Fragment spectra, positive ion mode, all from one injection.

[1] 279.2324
60-100%:
81.0706 [C6H9+]	95.0861 [C7H11+]	67.0550 [C5H7+]
25-60%:
109.1017 [C8H13+]
5-25%:
123.1171 [C9H15+]	64.0880	69.0706 [C5H9+]	135.1174	93.0705 [C7H9+]	121.1016	149.0235	107.0862 [C8H11+]	83.0862 [C6H11+]	79.0549 [C6H7+]	55.0551 [C4H7+]	149.1324 [C11H17+]	131.0864 [C10H11+]	173.1329
Identity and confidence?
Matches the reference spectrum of FA 18:2;O: C18H32O3, ion [M+H-H2O]+. The places of the oxygens and of any double bond are not determined. Class: fatty acid. It comes off at 7.2 min.

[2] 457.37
60-100%:
340.2761 [C24H36O+•]	95.0861 [C7H11+]
25-60%:
189.1637 [C14H21+]	121.1015	203.1798 [C15H23+]	109.1016 [C8H13+]	135.1171	107.0860 [C8H11+]	81.0705 [C6H9+]	191.1798 [C14H23+]	163.1487 [C12H19+]	175.1486 [C13H19+]	149.1327 [C11H17+]	123.1170 [C9H15+]	119.0858 [C9H11+]	133.1012	457.3645 [C30H49O3+ (precursor)]	147.1169 [C11H15+]
Which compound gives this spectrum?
Level 4: C30H48O3 | [M+H]+. It comes off at 7.1 min.

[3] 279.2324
60-100%:
81.0705 [C6H9+]	95.0861 [C7H11+]	67.0550 [C5H7+]
25-60%:
109.1016 [C8H13+]	123.1171 [C9H15+]
5-25%:
69.0706 [C5H9+]	137.1327 [C10H17+]	93.0704 [C7H9+]	107.0860 [C8H11+]	121.1015	83.0861 [C6H11+]	135.1171	55.0550 [C4H7+]	63.9175
0-5%:
79.0549 [C6H7+]	149.1326 [C11H17+]	279.2317 [C18H31O2+ (precursor)]	96.0893
What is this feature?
[M+H]+ of FA 18:3, C18H30O2; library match, given at the level the spectrum supports. Double-bond position and branching are not determined. (fatty acid). It comes off at 6.9 min.

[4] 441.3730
60-100%:
163.1485 [C12H19+]	95.0861 [C7H11+]
25-60%:
109.1017 [C8H13+]	121.1016	107.0861 [C8H11+]	81.0706 [C6H9+]	123.1173 [C9H15+]	135.1172	149.1328 [C11H17+]	69.0706 [C5H9+]	191.1799 [C14H23+]	119.0861 [C9H11+]	83.0862 [C6H11+]
5-25%:
147.1170 [C11H15+]	133.1017	161.1329 [C12H17+]	137.1328 [C10H17+]	175.1487 [C13H19+]
What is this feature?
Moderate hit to 22-Hydoxy-2-hopen-1-one, CC(C)(O)C1CCC2(C)C1CCC1(C)C2CCC2C3(C)C(=O)C=CC(C)(C)C3CCC21C; C30H48O2 as [M+H]+. The formula is firmer than the structure. It comes off at 7.5 min.

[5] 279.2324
60-100%:
81.0705 [C6H9+]	95.0860 [C7H11+]	67.0549 [C5H7+]
25-60%:
109.1015 [C8H13+]
5-25%:
123.1171 [C9H15+]	93.0703 [C7H9+]	69.0706 [C5H9+]	135.1169	121.1015	107.0858 [C8H11+]	83.0860 [C6H11+]	55.0550 [C4H7+]	79.0548 [C6H7+]	63.9710	137.1327 [C10H17+]	149.1326 [C11H17+]	131.0857 [C10H11+]	173.1323
What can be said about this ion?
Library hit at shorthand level: FA 18:2;O | C18H32O3 | [M+H-H2O]+. Class: fatty acid. It comes off at 7.2 min.

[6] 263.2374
60-100%:
95.0861 [C7H11+]	81.0705 [C6H9+]	109.1016 [C8H13+]
25-60%:
67.0550 [C5H7+]	245.2267 [C18H29+ (loss of H2O)]	133.1015	263.2371 [C18H31O+ (precursor)]	123.1172 [C9H15+]	121.1016	93.0705 [C7H9+]	147.1170 [C11H15+]	119.0859 [C9H11+]	107.0860 [C8H11+]
5-25%:
161.1326 [C12H17+]	57.0707 [C4H9+]	135.1171	69.0706 [C5H9+]	83.0862 [C6H11+]
Identity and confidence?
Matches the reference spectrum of 2,4,6-Tri-tert-butylphenol. Formula C18H30O, ion [M+H]+, structure CC(C)(C)c1cc(C(C)(C)C)c(O)c(C(C)(C)C)c1. No standard was run, so an isomer is possible. Compound class: Benzene and substituted derivatives. It comes off at 7.3 min.

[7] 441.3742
60-100%:
163.1485 [C12H19+]	95.0862 [C7H11+]
25-60%:
109.1017 [C8H13+]	121.1017	107.0861 [C8H11+]	191.1799 [C14H23+]	149.1329 [C11H17+]	135.1173	69.0707 [C5H9+]	123.1173 [C9H15+]	81.0706 [C6H9+]
5-25%:
119.0861 [C9H11+]	83.0863 [C6H11+]	147.1172 [C11H15+]	97.1019	133.1015	93.0705 [C7H9+]	175.1488 [C13H19+]
Which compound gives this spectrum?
[M+H]+ of C30H48O2. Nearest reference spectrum 22-Hydoxy-2-hopen-1-one, CC12C(=O)C=CC(C)(C)C1CCC1(C)C2CCC2C3(C)CCC(C(C)(C)O)C3CCC21C; the fit is partial, so an isomer is as likely. It comes off at 7.4 min.

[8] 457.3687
60-100%:
95.0863 [C7H11+]	163.1485 [C12H19+]	109.1019 [C8H13+]	107.0862 [C8H11+]	121.1017	189.1639 [C14H21+]	203.1805 [C15H23+]
25-60%:
63.9337	135.1174	119.0864 [C9H11+]	147.1171 [C11H15+]	133.1014	175.1484 [C13H19+]	81.0706 [C6H9+]	149.1330 [C11H17+]	191.1805 [C14H23+]	237.1493	161.1331 [C12H17+]
Which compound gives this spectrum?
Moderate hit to Ursolic acid, OC1CCC2(C)C(CCC3(C)C2CC=C2C4C(C)C(C)CCC4(C(=O)O)CCC23C)C1(C)C; C30H48O3 as [M+H]+. The formula is firmer than the structure. The spectrum does not separate it from Oleanolic acid (CC1(C)CCC2(C(=O)O)CCC3(C)C(=CCC4C5(C)CCC(O)C(C)(C)C5CCC43C)C2C1). Belongs to Lipids and lipid-like molecules / Prenol lipids. It comes off at 7.0 min.

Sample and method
Organism or sample type: Euphorbiaceae
MS platform: Q-Exactive Plus
Preparation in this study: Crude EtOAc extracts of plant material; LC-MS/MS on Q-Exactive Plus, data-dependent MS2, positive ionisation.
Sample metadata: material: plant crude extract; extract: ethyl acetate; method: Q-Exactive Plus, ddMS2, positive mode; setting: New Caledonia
Data set: New Caledonian Euphorbiaceae part2
